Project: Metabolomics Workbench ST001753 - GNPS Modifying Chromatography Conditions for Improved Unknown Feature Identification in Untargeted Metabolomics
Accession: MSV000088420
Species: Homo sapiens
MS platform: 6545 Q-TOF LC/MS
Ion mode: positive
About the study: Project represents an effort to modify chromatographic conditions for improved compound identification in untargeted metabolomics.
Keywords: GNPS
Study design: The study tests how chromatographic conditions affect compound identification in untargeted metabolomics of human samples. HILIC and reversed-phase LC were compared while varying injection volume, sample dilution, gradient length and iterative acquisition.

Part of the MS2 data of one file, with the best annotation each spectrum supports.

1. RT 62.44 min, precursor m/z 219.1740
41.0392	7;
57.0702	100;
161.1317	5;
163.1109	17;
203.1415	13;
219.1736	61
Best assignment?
Composition C15H23O+; not identified further. Confidence 1.00.
Candidates for C15H22O [M+H]+, with the chance of each: C=C1C=C(C(C)(C)C)C(=O)C(C(C)(C)C)=C1, p=17%; 3,5-Di-tert-butylbenzaldehyde, CC(C)(C)c1cc(C=O)cc(C(C)(C)C)c1, p=5%; not listed, p=78%

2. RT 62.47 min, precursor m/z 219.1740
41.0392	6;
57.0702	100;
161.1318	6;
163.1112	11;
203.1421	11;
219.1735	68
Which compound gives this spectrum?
Composition C15H23O+; not identified further. Confidence 1.00.

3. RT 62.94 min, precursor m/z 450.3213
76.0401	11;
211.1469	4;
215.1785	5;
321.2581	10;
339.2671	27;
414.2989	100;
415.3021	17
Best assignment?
Glycoursodeoxycholic acid, CC(CCC(=O)NCC(=O)O)C1CCC2C3C(O)CC4CC(O)CCC4(C)C3CCC12C or a close isomer (C26H43NO5, [M+H]+). Class: Steroids and steroid derivatives. Confidence 0.96.
Candidates for C26H43NO5 [M+H]+, with the chance of each: glycodeoxycholic acid, CC(CCC(=O)NCC(=O)O)C1CCC2C3CCC4CC(O)CCC4(C)C3CC(O)C12C, p=30%; Glycoursodeoxycholic acid, CC(CCC(=O)NCC(=O)O)C1CCC2C3C(O)CC4CC(O)CCC4(C)C3CCC12C, p=11%; not listed, p=59%

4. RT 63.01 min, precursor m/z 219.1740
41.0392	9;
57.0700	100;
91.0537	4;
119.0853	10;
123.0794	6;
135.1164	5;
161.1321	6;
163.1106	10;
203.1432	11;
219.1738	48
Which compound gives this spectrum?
Composition C15H23O+; not identified further. Confidence 1.00.
Candidates for C15H22O [M+H]+, with the chance of each: C=C1C=C(C(C)(C)C)C(=O)C(C(C)(C)C)=C1, p=17%; 3,5-Di-tert-butylbenzaldehyde, CC(C)(C)c1cc(C=O)cc(C(C)(C)C)c1, p=5%; not listed, p=78%

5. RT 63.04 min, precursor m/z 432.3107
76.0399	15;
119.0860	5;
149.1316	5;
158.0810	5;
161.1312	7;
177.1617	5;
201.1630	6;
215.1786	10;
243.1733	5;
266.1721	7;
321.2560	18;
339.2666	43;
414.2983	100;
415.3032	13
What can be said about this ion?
Composition C26H42NO4+; not identified further. Class: Steroids and steroid derivatives. Confidence 1.00.

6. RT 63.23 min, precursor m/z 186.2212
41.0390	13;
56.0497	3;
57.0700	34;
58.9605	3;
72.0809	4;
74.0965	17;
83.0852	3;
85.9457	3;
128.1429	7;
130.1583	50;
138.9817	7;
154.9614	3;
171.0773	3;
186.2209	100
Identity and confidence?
Composition C12H28N+; not identified further. Class: Organonitrogen compounds. Confidence 1.00.

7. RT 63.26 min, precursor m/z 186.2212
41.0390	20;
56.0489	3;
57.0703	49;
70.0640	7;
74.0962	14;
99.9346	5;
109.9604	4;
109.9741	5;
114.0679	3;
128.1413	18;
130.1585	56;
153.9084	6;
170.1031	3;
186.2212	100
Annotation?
Fragments: 130.1585 C8H20N+, 57.0703 C4H9+, 41.0390 C3H5+. Composition C12H28N+; not identified further. Class: Organonitrogen compounds. Confidence 1.00.

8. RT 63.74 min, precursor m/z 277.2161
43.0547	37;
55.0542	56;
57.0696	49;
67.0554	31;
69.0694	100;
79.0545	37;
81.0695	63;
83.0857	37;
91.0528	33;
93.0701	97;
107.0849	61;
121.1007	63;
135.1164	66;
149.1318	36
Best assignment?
Composition C18H29O2+; not identified further. Confidence 1.00.

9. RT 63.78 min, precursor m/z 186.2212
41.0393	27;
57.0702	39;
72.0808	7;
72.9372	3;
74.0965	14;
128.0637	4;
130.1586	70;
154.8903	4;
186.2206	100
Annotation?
Composition C12H28N+; not identified further. Class: Organonitrogen compounds. Confidence 1.00.

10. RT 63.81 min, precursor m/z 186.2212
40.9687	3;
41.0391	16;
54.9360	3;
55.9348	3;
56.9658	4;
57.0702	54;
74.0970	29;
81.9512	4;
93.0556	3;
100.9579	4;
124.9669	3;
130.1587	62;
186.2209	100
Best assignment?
Composition C12H28N+; not identified further. Class: Organonitrogen compounds. Confidence 1.00.

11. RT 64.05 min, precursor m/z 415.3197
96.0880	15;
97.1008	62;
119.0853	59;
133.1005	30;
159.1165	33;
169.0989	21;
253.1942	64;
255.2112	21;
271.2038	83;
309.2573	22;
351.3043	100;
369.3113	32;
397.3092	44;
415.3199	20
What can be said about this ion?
Composition C27H43O3+; not identified further. Confidence 1.00.

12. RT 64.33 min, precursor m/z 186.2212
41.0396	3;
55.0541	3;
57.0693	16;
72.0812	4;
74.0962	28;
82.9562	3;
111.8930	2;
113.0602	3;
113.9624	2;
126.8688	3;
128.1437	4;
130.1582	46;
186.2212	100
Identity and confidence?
Fragments: 130.1582 C8H20N+, 128.1437 C8H18N+, 74.0962 C4H12N+, 72.0812 C4H10N+, 57.0693 C4H9+, 55.0541 C4H7+. Composition C12H28N+; not identified further. Class: Organonitrogen compounds. Confidence 1.00.

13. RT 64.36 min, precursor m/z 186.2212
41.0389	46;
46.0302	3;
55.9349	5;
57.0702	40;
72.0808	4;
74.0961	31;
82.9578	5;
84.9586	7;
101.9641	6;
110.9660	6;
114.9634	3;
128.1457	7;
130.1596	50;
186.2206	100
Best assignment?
Fragment formulas: 130.1596 C8H20N+, 41.0389 C3H5+. Composition C12H28N+; not identified further. Class: Organonitrogen compounds. Confidence 1.00.

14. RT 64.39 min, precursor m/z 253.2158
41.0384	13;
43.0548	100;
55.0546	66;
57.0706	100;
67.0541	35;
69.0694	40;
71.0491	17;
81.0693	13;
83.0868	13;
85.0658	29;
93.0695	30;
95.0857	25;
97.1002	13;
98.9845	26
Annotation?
Fragment formulas: 69.0694 C5H9+, 57.0706 C4H9+, 55.0546 C4H7+, 43.0548 C3H7+. Composition C16H29O2+; not identified further. Confidence 0.99.

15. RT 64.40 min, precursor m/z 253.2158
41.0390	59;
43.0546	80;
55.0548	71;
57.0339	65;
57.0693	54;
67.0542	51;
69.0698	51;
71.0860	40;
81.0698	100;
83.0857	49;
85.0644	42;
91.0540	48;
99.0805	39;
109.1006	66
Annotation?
Main product ions: 109.1006 C8H13+, 81.0698 C6H9+, 57.0339 C3H5O+, 55.0548 C4H7+, 43.0546 C3H7+, 41.0390 C3H5+. Composition C16H29O2+; not identified further. Confidence 0.99.

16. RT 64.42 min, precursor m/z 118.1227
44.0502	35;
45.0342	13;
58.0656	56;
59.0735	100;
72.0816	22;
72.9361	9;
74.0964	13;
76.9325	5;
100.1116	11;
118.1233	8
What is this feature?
Composition C6H16NO+; not identified further. Class: Organonitrogen compounds. Confidence 1.00.

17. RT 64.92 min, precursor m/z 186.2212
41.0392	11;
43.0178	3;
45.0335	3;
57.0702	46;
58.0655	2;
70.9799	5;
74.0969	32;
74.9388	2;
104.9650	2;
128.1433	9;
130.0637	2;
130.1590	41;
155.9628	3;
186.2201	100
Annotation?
Composition C12H28N+; not identified further. Class: Organonitrogen compounds. Confidence 1.00.

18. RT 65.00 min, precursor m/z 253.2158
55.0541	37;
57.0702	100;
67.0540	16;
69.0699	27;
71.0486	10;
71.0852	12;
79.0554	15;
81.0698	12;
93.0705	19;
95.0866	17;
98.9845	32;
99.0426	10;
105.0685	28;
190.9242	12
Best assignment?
Composition C16H29O2+; not identified further. Confidence 0.94.
Candidates for C16H28O2 [M+H]+, with the chance of each: tetradeca-9,12-dienyl acetate, CC=CCC=CCCCCCCCCOC(C)=O, p=11%; Geranyl 2-ethylbutyrate, CCC(CC)C(=O)OCC=C(C)CCC=C(C)C, p=8%; 3E,8Z-Tetradecadienyl acetate, CCCCCC=CCCCC=CCCOC(C)=O, p=3%; not listed, p=78%

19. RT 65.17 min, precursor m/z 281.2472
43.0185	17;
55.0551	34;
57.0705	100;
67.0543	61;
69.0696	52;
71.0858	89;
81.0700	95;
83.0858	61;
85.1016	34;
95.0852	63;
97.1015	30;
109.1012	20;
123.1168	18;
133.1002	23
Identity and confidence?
Composition C18H33O2+; not identified further. Class: Fatty Acyls. Confidence 1.00.

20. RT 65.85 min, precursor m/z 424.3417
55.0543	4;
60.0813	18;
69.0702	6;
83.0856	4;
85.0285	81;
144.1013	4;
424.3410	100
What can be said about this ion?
Peaks explained: 85.0285 C4H5O2+, 83.0856 C6H11+, 69.0702 C5H9+, 60.0813 C3H10N+. Composition C25H46NO4+; not identified further. Class: Fatty Acyls. Confidence 1.00.

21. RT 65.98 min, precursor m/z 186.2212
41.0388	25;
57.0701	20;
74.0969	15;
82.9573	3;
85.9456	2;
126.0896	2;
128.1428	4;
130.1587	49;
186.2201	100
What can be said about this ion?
Composition C12H28N+; not identified further. Class: Organonitrogen compounds. Confidence 1.00.

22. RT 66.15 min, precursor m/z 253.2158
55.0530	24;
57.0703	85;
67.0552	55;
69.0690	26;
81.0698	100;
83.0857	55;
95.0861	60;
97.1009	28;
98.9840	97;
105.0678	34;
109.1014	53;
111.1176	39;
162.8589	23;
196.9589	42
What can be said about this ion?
Composition C16H29O2+; not identified further. Confidence 0.99.

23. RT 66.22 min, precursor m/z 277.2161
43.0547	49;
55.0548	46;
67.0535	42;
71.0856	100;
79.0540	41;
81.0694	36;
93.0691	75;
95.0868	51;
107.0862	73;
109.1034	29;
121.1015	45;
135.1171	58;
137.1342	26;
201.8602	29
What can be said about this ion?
Assigned ions: 135.1171 C10H15+, 107.0862 C8H11+, 93.0691 C7H9+, 71.0856 C5H11+, 55.0548 C4H7+, 43.0547 C3H7+. Composition C18H29O2+; not identified further. Confidence 1.00.

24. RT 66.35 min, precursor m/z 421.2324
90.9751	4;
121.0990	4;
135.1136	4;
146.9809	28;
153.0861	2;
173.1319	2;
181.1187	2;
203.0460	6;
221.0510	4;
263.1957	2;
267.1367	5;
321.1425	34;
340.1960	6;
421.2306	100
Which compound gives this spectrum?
C18H39NaO7P+; most likely C18H39O7P as [M+Na]+. No structure assigned. Class: Organic phosphoric acids and derivatives. Confidence 0.94.
Candidates for C18H39O7P [M+Na]+, with the chance of each: Tri(butoxyethyl)phosphate, CCCCOCCOP(=O)(OCCOCCCC)OCCOCCCC, p=16%; not listed, p=84%

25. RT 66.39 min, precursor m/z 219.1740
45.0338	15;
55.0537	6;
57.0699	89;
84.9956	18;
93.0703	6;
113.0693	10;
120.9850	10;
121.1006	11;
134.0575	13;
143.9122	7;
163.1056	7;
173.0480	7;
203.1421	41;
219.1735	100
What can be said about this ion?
Composition C15H23O+; not identified further. Confidence 0.98.

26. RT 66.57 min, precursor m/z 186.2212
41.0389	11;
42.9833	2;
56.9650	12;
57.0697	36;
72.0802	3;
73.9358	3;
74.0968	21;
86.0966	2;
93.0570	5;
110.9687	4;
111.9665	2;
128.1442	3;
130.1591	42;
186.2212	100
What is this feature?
Fragment formulas: 130.1591 C8H20N+, 57.0697 C4H9+. Composition C12H28N+; not identified further. Class: Organonitrogen compounds. Confidence 1.00.

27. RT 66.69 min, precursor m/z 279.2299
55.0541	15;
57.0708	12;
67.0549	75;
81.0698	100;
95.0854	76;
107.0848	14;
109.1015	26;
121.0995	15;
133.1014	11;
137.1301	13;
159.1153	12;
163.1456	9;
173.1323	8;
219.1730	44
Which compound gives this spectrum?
Fragment formulas: 95.0854 C7H11+, 81.0698 C6H9+, 67.0549 C5H7+. Composition C18H31O2+; not identified further. Confidence 1.00.

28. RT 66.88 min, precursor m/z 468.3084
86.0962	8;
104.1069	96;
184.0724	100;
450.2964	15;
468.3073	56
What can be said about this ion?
lysophosphatidylcholine; LPC 14:0; C22H46NO7P; [M+H]+.

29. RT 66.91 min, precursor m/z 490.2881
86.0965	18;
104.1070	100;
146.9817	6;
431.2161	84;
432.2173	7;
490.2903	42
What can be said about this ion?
C22H46NO7P, seen as [M+Na]+: LPC 14:0. Branching and the place of the chain on the backbone are not determined. Compound class: lysophosphatidylcholine.

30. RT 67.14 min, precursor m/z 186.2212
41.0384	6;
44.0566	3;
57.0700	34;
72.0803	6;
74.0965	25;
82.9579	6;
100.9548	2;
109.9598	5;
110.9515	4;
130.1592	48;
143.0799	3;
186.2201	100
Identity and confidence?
Composition C12H28N+; not identified further. Class: Organonitrogen compounds. Confidence 1.00.

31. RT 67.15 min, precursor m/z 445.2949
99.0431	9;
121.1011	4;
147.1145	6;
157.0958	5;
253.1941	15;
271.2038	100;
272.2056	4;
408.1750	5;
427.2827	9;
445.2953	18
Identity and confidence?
C27H41O5+; most likely C27H40O5 as [M+H]+. No structure assigned. Class: Steroids and steroid derivatives. Confidence 0.92.

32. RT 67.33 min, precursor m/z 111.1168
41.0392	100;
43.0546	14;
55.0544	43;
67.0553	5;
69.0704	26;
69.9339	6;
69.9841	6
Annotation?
Composition C8H15+; not identified further. Confidence 1.00.

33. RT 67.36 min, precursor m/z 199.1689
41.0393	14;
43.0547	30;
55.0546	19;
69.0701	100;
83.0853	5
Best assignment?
Composition C12H23O2+; not identified further. Confidence 1.00.
Candidates for C12H24O3 [M+H-H2O]+, with the chance of each: CC(C)C(=O)OCC(C)(C)C(O)C(C)C, p=11%; not listed, p=89%
